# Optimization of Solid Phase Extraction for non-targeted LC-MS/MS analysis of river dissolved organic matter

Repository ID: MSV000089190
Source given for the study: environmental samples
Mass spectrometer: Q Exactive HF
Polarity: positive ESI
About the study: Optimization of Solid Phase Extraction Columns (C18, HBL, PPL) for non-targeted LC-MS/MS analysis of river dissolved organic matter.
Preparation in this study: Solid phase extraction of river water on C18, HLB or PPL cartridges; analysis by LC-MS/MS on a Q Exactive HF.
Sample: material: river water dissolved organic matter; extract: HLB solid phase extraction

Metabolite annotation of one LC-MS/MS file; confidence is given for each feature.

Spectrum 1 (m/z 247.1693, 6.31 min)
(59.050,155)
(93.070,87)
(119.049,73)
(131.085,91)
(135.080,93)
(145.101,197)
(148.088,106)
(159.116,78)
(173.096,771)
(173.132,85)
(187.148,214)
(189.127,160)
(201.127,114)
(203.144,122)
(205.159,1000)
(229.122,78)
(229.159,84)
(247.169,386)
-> Ion formula C16H23O2+; adduct and structure open. Estimated probability 1.00.
Fragment ions: m/z 59.050 C3H7O+ (loss of C13H16O); m/z 93.070 C7H9+ (loss of C9H14O2); m/z 119.049 C8H7O+ (loss of C8H16O); m/z 131.085 C10H11+ (loss of C6H12O2); m/z 135.080 C9H11O+ (loss of C7H12O); m/z 145.101 C11H13+ (loss of C5H10O2); m/z 148.088 C10H12O+•; m/z 173.096 C12H13O+ (loss of C4H10O); m/z 173.132 C13H17+ (loss of C3H6O2); m/z 187.148 C14H19+ (loss of C2H4O2); m/z 189.127 C13H17O+ (loss of C3H6O); m/z 201.127 C14H17O+ (loss of C2H6O); m/z 203.144 C14H19O+ (loss of C2H4O); m/z 205.159 C14H21O+ (loss of C2H2O); m/z 229.159 C16H21O+ (loss of H2O); m/z 247.169 C16H23O2+ precursor

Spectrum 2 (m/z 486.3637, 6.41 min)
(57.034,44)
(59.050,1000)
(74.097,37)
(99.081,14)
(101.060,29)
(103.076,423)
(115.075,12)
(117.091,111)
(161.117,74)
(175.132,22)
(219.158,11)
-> Ion C23H52NO9+, likely [M+NH4]+ of C23H48O9; structure open. Class: Organooxygen compounds. Estimated probability 0.97.
Fragment ions: m/z 57.034 C3H5O+; m/z 59.050 C3H7O+; m/z 103.076 C5H11O2+; m/z 117.091 C6H13O2+; m/z 161.117 C8H17O3+
Candidates for C23H48O9 [M+NH4]+, with the chance of each: CC(O)COC(C)COC(C)COC(C)COC(C)COC(C)COC(C)COCCO (in silico) (0.09); CC(CO)OCC(C)OCC(C)OCC(C)OCC(C)OCC(C)OCC(C)OCCO (in silico) (0.03); something else (0.88)

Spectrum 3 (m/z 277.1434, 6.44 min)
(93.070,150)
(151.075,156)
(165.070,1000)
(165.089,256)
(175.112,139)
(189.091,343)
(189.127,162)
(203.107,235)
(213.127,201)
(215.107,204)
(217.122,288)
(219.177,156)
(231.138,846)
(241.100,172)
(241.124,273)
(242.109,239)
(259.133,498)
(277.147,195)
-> Ion formula C16H21O4+; adduct and structure open. Estimated probability 1.00.
Fragment ions: m/z 93.070 C7H9+ (loss of C9H12O4); m/z 151.075 C9H11O2+ (loss of C7H10O2); m/z 165.070 C13H9+ (loss of C3H12O4); m/z 175.112 C12H15O+ (loss of C4H6O3); m/z 189.091 C12H13O2+ (loss of C4H8O2); m/z 189.127 C13H17O+ (loss of C3H4O3); m/z 203.107 C13H15O2+ (loss of C3H6O2); m/z 215.107 C14H15O2+ (loss of C2H6O2); m/z 217.122 C14H17O2+ (loss of C2H4O2); m/z 231.138 C15H19O2+ (loss of CH2O2); m/z 259.133 C16H19O3+ (loss of H2O)
Candidates for C16H20O4 [M+H]+, with the chance of each: CC1=C(C)C(=O)C(CCC2(C)CCC(=O)O2)=C(C)C1=O (0.09); CC(=CCC1=C(C)C(=O)C(C)=C(C)C1=O)CCC(=O)O (0.05); CC1=C2CC3(C)C(=CC(O)C(O)C3C)C(C)=C2OC1=O (0.04); something else (0.82)

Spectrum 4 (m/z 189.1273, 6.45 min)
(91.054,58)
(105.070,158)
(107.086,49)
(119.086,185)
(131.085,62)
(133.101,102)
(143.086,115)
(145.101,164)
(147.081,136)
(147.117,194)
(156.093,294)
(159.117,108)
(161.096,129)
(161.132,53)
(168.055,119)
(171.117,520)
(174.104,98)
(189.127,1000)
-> Ion formula C13H17O+; adduct and structure open. Estimated probability 1.00.
Fragment ions: m/z 91.054 C7H7+ (loss of C6H10O); m/z 105.070 C8H9+ (loss of C5H8O); m/z 107.086 C8H11+ (loss of C5H6O); m/z 119.086 C9H11+ (loss of C4H6O); m/z 131.085 C10H11+ (loss of C3H6O); m/z 133.101 C10H13+ (loss of C3H4O); m/z 143.086 C11H11+ (loss of C2H6O); m/z 145.101 C11H13+ (loss of C2H4O); m/z 147.081 C10H11O+ (loss of C3H6); m/z 147.117 C11H15+ (loss of C2H2O); m/z 156.093 C12H12+•; m/z 159.117 C12H15+ (loss of CH2O); m/z 161.096 C11H13O+ (loss of C2H4); m/z 161.132 C12H17+ (loss of CO); m/z 171.117 C13H15+ (loss of H2O); m/z 174.104 C12H14O+•; m/z 189.127 C13H17O+ precursor

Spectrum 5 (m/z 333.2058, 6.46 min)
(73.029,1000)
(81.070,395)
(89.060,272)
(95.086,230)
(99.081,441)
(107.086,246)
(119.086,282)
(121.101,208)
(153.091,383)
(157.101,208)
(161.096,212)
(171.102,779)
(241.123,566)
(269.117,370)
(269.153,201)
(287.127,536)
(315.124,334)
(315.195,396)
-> Ion formula C20H29O4+; adduct and structure open. Estimated probability 0.99.
Fragment ions: m/z 73.029 C3H5O2+; m/z 81.070 C6H9+; m/z 95.086 C7H11+; m/z 99.081 C6H11O+; m/z 107.086 C8H11+; m/z 119.086 C9H11+; m/z 121.101 C9H13+; m/z 153.091 C9H13O2+ (loss of C11H16O2); m/z 157.101 C12H13+ (loss of C8H16O4); m/z 161.096 C11H13O+ (loss of C9H16O3); m/z 171.102 C9H15O3+ (loss of C11H14O); m/z 269.153 C18H21O2+ (loss of C2H8O2); m/z 315.195 C20H27O3+ (loss of H2O)

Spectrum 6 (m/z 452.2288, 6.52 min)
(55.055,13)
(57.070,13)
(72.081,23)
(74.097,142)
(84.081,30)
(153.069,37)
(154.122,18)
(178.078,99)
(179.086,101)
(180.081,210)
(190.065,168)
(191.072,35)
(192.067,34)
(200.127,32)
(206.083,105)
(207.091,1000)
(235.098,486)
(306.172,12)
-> Neutral formula C24H29N5O4 ([M+H]+); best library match Valeryl-4-hydroxyvalsartan, SMILES CC(O)CCC(=O)N(Cc1ccc(-c2ccccc2-c2nn[nH]n2)cc1)C(C(=O)O)C(C)C.
Fragment ions: m/z 55.055 C4H7+; m/z 72.081 C4H10N+ valine immonium; m/z 84.081 C5H10N+; m/z 154.122 C9H16NO+; m/z 179.086 C14H11+; m/z 180.081 C13H10N+; m/z 190.065 C14H8N+; m/z 206.083 C14H10N2+•; m/z 207.091 C14H11N2+

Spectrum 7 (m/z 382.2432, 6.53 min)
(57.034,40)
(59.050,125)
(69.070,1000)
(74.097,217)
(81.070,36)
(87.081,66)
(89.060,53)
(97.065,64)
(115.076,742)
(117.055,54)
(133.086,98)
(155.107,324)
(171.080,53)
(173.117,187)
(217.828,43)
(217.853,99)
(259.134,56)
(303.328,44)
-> Ion formula C17H36NO8+; adduct and structure open. Estimated probability 0.94.
Fragment ions: m/z 57.034 C3H5O+; m/z 59.050 C3H7O+; m/z 69.070 C5H9+; m/z 87.081 C5H11O+; m/z 89.060 C4H9O2+; m/z 97.065 C6H9O+; m/z 115.076 C6H11O2+; m/z 117.055 C5H9O3+; m/z 133.086 C6H13O3+; m/z 155.107 C9H15O2+; m/z 171.080 C12H11O+; m/z 173.117 C9H17O3+

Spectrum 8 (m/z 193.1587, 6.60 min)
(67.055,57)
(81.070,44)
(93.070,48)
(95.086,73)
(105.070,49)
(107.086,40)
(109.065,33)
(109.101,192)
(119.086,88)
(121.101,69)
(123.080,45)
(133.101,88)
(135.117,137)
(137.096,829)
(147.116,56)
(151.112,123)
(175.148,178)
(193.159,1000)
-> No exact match. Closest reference: Cashmeran, CC1C(C)(C)C2=C(C(=O)CCC2)C1(C)C ([M+H]+ 207.1743), shifted by -14.0157 (-CH2). So [M+H]+ of C13H20O. Suggests one CH2 fewer (demethylated form or lower homolog). The scaffold is a hypothesis.
Fragment ions: m/z 67.055 C5H7+ (loss of C8H14O); m/z 81.070 C6H9+ (loss of C7H12O); m/z 93.070 C7H9+ (loss of C6H12O); m/z 95.086 C7H11+ (loss of C6H10O); m/z 105.070 C8H9+ (loss of C5H12O); m/z 107.086 C8H11+ (loss of C5H10O); m/z 109.065 C7H9O+ (loss of C6H12); m/z 109.101 C8H13+ (loss of C5H8O); m/z 119.086 C9H11+ (loss of C4H10O); m/z 121.101 C9H13+ (loss of C4H8O); m/z 123.080 C8H11O+ (loss of C5H10); m/z 133.101 C10H13+ (loss of C3H8O); m/z 135.117 C10H15+ (loss of C3H6O); m/z 137.096 C9H13O+ (loss of C4H8); m/z 147.116 C11H15+ (loss of C2H6O); m/z 151.112 C10H15O+ (loss of C3H6); m/z 175.148 C13H19+ (loss of H2O); m/z 193.159 C13H21O+ precursor

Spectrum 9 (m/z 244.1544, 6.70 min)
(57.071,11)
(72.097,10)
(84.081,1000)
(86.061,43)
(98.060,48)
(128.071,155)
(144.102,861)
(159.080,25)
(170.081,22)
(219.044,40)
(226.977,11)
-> Ion formula C12H22NO4+; adduct and structure open. Estimated probability 1.00.
Fragment ions: m/z 84.081 C5H10N+ (loss of C7H12O4); m/z 86.061 C4H8NO+ (loss of C8H14O3); m/z 98.060 C5H8NO+ (loss of C7H14O3); m/z 128.071 C6H10NO2+ (loss of C6H12O2); m/z 144.102 C7H14NO2+ (loss of C5H8O2)

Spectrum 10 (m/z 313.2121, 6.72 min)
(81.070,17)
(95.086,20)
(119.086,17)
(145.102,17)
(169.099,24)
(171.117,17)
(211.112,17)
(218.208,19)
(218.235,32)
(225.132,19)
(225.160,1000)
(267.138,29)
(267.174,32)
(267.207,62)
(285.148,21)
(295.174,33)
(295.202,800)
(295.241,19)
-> Ion formula C16H29N2O4+; adduct and structure open. Estimated probability 0.98.
Fragment ions: m/z 225.160 C12H21N2O2+ (loss of C4H8O2); m/z 267.207 C15H27N2O2+ (loss of CH2O2); m/z 295.202 C16H27N2O3+ (loss of H2O)

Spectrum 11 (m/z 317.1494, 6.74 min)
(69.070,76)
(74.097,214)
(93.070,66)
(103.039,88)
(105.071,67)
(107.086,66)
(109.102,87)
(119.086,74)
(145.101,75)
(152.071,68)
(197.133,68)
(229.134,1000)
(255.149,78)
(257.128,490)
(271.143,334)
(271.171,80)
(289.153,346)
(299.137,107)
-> Ion formula C17H21N2O4+; adduct and structure open. Estimated probability 0.99.
Fragment ions: m/z 69.070 C5H9+; m/z 74.097 C4H12N+; m/z 93.070 C7H9+; m/z 103.039 C4H7O3+; m/z 105.071 C8H9+; m/z 107.086 C8H11+; m/z 109.102 C8H13+; m/z 119.086 C9H11+ (loss of C8H10N2O4); m/z 145.101 C11H13+ (loss of C6H8N2O4); m/z 152.071 C8H10NO2+ (loss of C9H11NO2); m/z 197.133 C15H17+ (loss of C2H4N2O4); m/z 229.134 C14H17N2O+ (loss of C3H4O3); m/z 255.149 C16H19N2O+ (loss of CH2O3); m/z 257.128 C15H17N2O2+ (loss of C2H4O2)

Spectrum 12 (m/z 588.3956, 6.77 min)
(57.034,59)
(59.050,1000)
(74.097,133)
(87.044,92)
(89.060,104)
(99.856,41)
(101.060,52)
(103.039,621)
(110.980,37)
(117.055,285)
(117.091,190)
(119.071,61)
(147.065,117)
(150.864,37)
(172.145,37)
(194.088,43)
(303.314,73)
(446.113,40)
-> Ion C27H58NO12+, likely [M+NH4]+ of C27H54O12; structure open. Estimated probability 0.95.
Fragment ions: m/z 57.034 C3H5O+; m/z 59.050 C3H7O+; m/z 87.044 C4H7O2+; m/z 89.060 C4H9O2+; m/z 101.060 C5H9O2+; m/z 103.039 C4H7O3+; m/z 117.055 C5H9O3+; m/z 117.091 C6H13O2+; m/z 119.071 C5H11O3+; m/z 147.065 C6H11O4+
